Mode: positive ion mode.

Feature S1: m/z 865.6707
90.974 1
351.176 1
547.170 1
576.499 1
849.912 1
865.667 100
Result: Unassigned.

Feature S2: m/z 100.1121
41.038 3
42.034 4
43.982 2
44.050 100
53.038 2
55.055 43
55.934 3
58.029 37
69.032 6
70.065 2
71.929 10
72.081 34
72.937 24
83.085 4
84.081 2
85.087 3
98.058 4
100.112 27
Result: Likely formula C6H13N ([M+H]+, ion C6H14N+). Estimated probability 0.97.
Peaks: m/z 100.112 C6H14N+ (precursor); m/z 72.081 C4H10N+ (loss of C2H4); m/z 55.055 C4H7+ (loss of C2H7N); m/z 44.050 C2H6N+ (loss of C4H8); m/z 42.034 C2H4N+ (loss of C4H10)
Candidates for C6H13N [M+H]+, with the chance of each: CC1CCCCN1 (0.13); Cyclohexylamine, NC1CCCCC1 (0.06); 2,5-dimethylpyrrolidine, CC1CCC(C)N1 (0.03); none of these (0.78)

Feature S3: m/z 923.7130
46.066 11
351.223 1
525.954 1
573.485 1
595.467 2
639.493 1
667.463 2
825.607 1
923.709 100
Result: Not annotated.

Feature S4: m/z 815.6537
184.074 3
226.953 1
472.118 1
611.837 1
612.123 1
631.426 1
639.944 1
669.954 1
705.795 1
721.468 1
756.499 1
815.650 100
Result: No annotation.

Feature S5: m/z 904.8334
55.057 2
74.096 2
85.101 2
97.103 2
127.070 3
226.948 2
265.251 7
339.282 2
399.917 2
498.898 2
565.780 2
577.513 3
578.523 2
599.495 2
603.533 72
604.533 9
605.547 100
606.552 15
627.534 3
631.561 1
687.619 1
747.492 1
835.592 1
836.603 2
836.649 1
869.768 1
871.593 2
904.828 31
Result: [M+NH4]+ of TG 54:2, C57H106O6 (rule-based lipid annotation).
Peaks: m/z 904.828 C57H110NO6+ (precursor); m/z 605.547 C39H73O4+; m/z 604.533 C38H70NO4+; m/z 603.533 C39H71O4+; m/z 265.251 C18H33O+

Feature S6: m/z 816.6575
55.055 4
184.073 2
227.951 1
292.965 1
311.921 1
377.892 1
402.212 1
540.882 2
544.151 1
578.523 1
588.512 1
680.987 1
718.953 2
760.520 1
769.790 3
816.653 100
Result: No confident match or formula.

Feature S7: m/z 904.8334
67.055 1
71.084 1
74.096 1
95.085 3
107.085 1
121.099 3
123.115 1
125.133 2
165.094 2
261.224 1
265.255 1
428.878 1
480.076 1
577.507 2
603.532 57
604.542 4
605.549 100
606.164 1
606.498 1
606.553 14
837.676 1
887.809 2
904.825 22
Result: Level 3: TG 54:2 | C57H106O6 | [M+NH4]+. Sum composition; the individual chains are not resolved.
Peaks: m/z 904.825 C57H110NO6+ (precursor); m/z 605.549 C39H73O4+; m/z 603.532 C39H71O4+

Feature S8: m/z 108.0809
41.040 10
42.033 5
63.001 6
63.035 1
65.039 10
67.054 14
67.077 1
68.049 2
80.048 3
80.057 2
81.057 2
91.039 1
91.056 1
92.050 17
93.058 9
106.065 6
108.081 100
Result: [M+H]+, C7H9N, Cc1cccc(C)n1, 2,6-Dimethylpyridine [level 2]. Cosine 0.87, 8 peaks.
Peaks: m/z 108.081 C7H10N+ (precursor); m/z 93.058 C6H7N+•; m/z 92.050 C6H6N+ (loss of CH4); m/z 67.054 C5H7+ (loss of C2H3N); m/z 65.039 C5H5+ (loss of C2H5N); m/z 42.033 C2H4N+ (loss of C5H6); m/z 41.040 C3H5+ (loss of C4H5N)

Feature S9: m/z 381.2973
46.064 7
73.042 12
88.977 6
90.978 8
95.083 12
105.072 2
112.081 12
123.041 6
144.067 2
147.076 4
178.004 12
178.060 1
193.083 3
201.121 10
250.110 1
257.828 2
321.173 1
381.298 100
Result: No confident match or formula.

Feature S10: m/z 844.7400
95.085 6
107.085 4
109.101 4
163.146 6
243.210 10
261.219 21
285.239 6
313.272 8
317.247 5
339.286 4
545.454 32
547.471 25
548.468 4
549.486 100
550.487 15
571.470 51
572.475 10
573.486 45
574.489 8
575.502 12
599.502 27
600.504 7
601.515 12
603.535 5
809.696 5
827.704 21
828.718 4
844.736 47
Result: Lipid: TG 50:4 (C53H94O6, [M+NH4]+). Sum composition; the individual chains are not resolved.
Peaks: m/z 844.736 C53H98NO6+ (precursor); m/z 827.704 C53H95O6+ (loss of NH3); m/z 809.696 C53H93O5+ (loss of H2O + NH3); m/z 603.535 C39H71O4+; m/z 601.515 C39H69O4+; m/z 599.502 C39H67O4+; m/z 575.502 C37H67O4+; m/z 573.486 C37H65O4+; m/z 571.470 C37H63O4+; m/z 549.486 C35H65O4+; m/z 548.468 C34H62NO4+; m/z 547.471 C35H63O4+; m/z 545.454 C35H61O4+; m/z 317.247 C21H33O2+; m/z 313.272 C19H37O3+; m/z 261.219 C18H29O+; m/z 243.210 C18H27+; m/z 109.101 C8H13+; m/z 95.085 C7H11+

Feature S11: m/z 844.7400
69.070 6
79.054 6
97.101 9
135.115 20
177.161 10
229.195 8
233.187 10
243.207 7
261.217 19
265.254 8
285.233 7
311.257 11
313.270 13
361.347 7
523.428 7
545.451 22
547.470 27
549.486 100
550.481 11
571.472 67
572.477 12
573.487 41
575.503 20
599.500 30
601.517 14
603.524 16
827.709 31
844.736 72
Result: Lipid: TG 50:4 (C53H94O6, [M+NH4]+).
Peaks: m/z 844.736 C53H98NO6+ (precursor); m/z 827.709 C53H95O6+ (loss of NH3); m/z 603.524 C38H69NO4+•; m/z 601.517 C39H69O4+; m/z 599.500 C39H67O4+; m/z 575.503 C37H67O4+; m/z 573.487 C37H65O4+; m/z 571.472 C37H63O4+; m/z 550.481 C34H64NO4+; m/z 549.486 C35H65O4+; m/z 547.470 C35H63O4+; m/z 545.451 C35H61O4+; m/z 361.347 C25H45O+; m/z 311.257 C19H35O3+; m/z 229.195 C17H25+; m/z 135.115 C10H15+; m/z 97.101 C7H13+; m/z 79.054 C6H7+; m/z 69.070 C5H9+

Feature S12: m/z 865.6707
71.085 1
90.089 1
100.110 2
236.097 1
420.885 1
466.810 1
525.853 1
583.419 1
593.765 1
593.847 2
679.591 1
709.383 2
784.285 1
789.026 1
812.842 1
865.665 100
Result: No confident match or formula.

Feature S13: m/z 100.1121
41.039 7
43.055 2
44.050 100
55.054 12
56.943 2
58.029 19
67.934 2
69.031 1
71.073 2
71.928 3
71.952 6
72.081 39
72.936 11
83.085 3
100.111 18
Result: Likely formula C6H13N ([M+H]+, ion C6H14N+). Estimated probability 0.97.
Peaks: m/z 100.111 C6H14N+ (precursor); m/z 72.081 C4H10N+ (loss of C2H4); m/z 55.054 C4H7+ (loss of C2H7N); m/z 44.050 C2H6N+ (loss of C4H8); m/z 41.039 C3H5+ (loss of C3H9N)
Candidates for C6H13N [M+H]+, with the chance of each: CC1CCCCN1 (0.13); Cyclohexylamine, NC1CCCCC1 (0.06); 2,5-dimethylpyrrolidine, CC1CCC(C)N1 (0.03); none of these (0.78)

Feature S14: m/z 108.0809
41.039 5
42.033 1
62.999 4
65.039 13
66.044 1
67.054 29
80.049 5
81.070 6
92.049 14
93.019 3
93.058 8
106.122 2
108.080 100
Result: Level 2: 2,6-Dimethylpyridine | C7H9N | [M+H]+ | c1(C)cccc(C)n1 Alternative with the same formula: 3,5-Dimethylpyridine (Cc1cncc(C)c1). Compound class: Organoheterocyclic compounds > Pyridines and derivatives. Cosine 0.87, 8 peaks.
Peaks: m/z 108.080 C7H10N+ (precursor); m/z 93.058 C6H7N+•; m/z 92.049 C6H6N+ (loss of CH4); m/z 80.049 C5H6N+ (loss of C2H4); m/z 67.054 C5H7+ (loss of C2H3N); m/z 65.039 C5H5+ (loss of C2H5N); m/z 42.033 C2H4N+ (loss of C5H6); m/z 41.039 C3H5+ (loss of C4H5N)

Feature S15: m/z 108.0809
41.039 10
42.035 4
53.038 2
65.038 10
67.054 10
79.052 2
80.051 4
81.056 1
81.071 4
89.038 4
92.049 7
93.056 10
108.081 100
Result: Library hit: 2,6-Dimethylpyridine; C7H9N; [M+H]+; Cc1cccc(C)n1. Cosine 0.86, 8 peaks.
Peaks: m/z 108.081 C7H10N+ (precursor); m/z 93.056 C6H7N+•; m/z 92.049 C6H6N+ (loss of CH4); m/z 67.054 C5H7+ (loss of C2H3N); m/z 65.038 C5H5+ (loss of C2H5N); m/z 42.035 C2H4N+ (loss of C5H6); m/z 41.039 C3H5+ (loss of C4H5N)

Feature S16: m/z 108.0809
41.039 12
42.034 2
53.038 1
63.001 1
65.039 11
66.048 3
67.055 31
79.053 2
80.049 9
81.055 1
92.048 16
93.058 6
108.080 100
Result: Putatively 2,6-Dimethylpyridine (C7H9N, [M+H]+): Cc1cccc(C)n1. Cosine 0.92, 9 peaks.
Peaks: m/z 108.080 C7H10N+ (precursor); m/z 92.048 C6H6N+ (loss of CH4); m/z 80.049 C5H6N+ (loss of C2H4); m/z 67.055 C5H7+ (loss of C2H3N); m/z 65.039 C5H5+ (loss of C2H5N); m/z 42.034 C2H4N+ (loss of C5H6); m/z 41.039 C3H5+ (loss of C4H5N)

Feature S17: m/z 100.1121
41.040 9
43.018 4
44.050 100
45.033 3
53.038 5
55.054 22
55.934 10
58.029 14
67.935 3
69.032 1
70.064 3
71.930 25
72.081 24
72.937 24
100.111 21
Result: Likely formula C6H13N ([M+H]+, ion C6H14N+). Estimated probability 0.96.
Peaks: m/z 100.111 C6H14N+ (precursor); m/z 72.081 C4H10N+ (loss of C2H4); m/z 55.054 C4H7+ (loss of C2H7N); m/z 53.038 C4H5+ (loss of C2H9N); m/z 44.050 C2H6N+ (loss of C4H8)
Candidates for C6H13N [M+H]+, with the chance of each: CC1CCCCN1 (0.13); Cyclohexylamine, NC1CCCCC1 (0.06); 2,5-dimethylpyrrolidine, CC1CCC(C)N1 (0.03); none of these (0.78)

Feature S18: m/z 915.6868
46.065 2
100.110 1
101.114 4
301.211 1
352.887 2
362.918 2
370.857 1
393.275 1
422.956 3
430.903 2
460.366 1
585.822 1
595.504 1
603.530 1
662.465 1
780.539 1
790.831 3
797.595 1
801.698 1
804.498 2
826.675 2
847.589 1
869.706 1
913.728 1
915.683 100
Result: Not annotated.

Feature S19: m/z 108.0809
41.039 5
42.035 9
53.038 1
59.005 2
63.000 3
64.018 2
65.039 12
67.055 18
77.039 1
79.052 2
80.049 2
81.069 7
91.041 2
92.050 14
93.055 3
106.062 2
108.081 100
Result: Formula C7H9N, ion [M+H]+. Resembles 2,6-Dimethylpyridine (Cc1cccc(C)n1) but not peak for peak; possibly an isomer. Compound class: Pyridines and derivatives. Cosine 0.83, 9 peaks.
Peaks: m/z 108.081 C7H10N+ (precursor); m/z 92.050 C6H6N+ (loss of CH4); m/z 80.049 C5H6N+ (loss of C2H4); m/z 67.055 C5H7+ (loss of C2H3N); m/z 65.039 C5H5+ (loss of C2H5N); m/z 42.035 C2H4N+ (loss of C5H6); m/z 41.039 C3H5+ (loss of C4H5N)

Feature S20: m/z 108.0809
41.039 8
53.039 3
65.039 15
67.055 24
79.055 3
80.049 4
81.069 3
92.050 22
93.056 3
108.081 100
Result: Putatively 2,6-Dimethylpyridine (C7H9N, [M+H]+): c1cc(C)nc(C)c1 Could also be 3,5-Dimethylpyridine (Cc1cncc(C)c1). (Pyridines and derivatives). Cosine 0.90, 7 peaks.
Peaks: m/z 108.081 C7H10N+ (precursor); m/z 92.050 C6H6N+ (loss of CH4); m/z 80.049 C5H6N+ (loss of C2H4); m/z 79.055 C6H7+ (loss of CH3N); m/z 67.055 C5H7+ (loss of C2H3N); m/z 65.039 C5H5+ (loss of C2H5N); m/z 41.039 C3H5+ (loss of C4H5N)

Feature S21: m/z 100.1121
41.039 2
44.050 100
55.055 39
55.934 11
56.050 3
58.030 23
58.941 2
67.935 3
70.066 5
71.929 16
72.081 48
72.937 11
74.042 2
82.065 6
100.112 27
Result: Likely formula C6H13N ([M+H]+, ion C6H14N+). Estimated probability 0.97.
Peaks: m/z 100.112 C6H14N+ (precursor); m/z 72.081 C4H10N+ (loss of C2H4); m/z 70.066 C4H8N+ (loss of C2H6); m/z 55.055 C4H7+ (loss of C2H7N); m/z 44.050 C2H6N+ (loss of C4H8)
Candidates for C6H13N [M+H]+, with the chance of each: CC1CCCCN1 (0.13); Cyclohexylamine, NC1CCCCC1 (0.06); 2,5-dimethylpyrrolidine, CC1CCC(C)N1 (0.03); none of these (0.78)

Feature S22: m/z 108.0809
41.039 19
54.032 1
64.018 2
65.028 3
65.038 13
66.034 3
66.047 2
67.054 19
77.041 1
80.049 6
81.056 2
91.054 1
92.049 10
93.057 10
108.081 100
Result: Level 2: 2,6-Dimethylpyridine | C7H9N | [M+H]+ | Cc1cccc(C)n1. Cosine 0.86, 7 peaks.
Peaks: m/z 108.081 C7H10N+ (precursor); m/z 93.057 C6H7N+•; m/z 92.049 C6H6N+ (loss of CH4); m/z 80.049 C5H6N+ (loss of C2H4); m/z 67.054 C5H7+ (loss of C2H3N); m/z 65.038 C5H5+ (loss of C2H5N); m/z 41.039 C3H5+ (loss of C4H5N)

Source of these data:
Species: Homo sapiens
Acquired on: 6545 Q-TOF LC/MS
Dataset: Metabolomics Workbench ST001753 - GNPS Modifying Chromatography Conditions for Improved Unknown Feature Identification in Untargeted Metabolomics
Keywords: GNPS
Repository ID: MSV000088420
